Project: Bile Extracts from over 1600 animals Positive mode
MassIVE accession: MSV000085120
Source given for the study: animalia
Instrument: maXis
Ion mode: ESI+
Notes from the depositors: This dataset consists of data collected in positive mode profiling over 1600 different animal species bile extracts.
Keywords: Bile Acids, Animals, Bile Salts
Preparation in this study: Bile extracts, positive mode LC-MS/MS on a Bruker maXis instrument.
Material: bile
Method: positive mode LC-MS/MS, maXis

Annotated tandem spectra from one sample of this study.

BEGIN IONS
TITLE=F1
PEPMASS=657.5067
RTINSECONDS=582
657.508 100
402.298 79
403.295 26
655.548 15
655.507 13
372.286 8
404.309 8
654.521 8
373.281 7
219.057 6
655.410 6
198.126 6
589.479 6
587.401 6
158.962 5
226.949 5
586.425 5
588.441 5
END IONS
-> Unassigned.

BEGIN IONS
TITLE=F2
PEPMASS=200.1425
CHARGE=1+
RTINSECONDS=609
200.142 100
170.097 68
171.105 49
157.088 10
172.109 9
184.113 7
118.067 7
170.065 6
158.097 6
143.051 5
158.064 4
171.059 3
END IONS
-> Fragments: 184.113 C13H14N+, 170.097 C12H12N+, 158.097 C11H12N+. Ion C14H18N+, likely [M+H]+ of C14H17N; structure open. (p = 0.87)

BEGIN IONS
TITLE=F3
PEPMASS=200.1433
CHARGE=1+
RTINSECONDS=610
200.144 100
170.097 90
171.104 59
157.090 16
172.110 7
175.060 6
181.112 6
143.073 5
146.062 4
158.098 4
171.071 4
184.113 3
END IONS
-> Ion C14H18N+, likely [M+H]+ of C14H17N; structure open. Likely class: Quinolines and derivatives. (p = 0.98)

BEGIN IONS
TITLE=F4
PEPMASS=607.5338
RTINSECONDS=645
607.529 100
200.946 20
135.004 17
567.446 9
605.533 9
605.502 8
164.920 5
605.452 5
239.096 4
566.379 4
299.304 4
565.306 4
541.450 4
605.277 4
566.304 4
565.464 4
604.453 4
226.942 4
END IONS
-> Unassigned.

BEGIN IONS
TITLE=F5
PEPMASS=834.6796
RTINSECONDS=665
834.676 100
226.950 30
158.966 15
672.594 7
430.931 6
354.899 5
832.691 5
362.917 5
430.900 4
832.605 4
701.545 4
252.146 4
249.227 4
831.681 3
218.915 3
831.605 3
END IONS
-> Unassigned.

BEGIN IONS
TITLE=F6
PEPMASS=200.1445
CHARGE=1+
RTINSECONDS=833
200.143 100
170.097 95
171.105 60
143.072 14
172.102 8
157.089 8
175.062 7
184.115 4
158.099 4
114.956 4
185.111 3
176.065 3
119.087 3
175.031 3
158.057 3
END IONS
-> Ion C14H18N+, likely [M+H]+ of C14H17N; structure open. Likely class: Quinolines and derivatives. (p = 0.97)
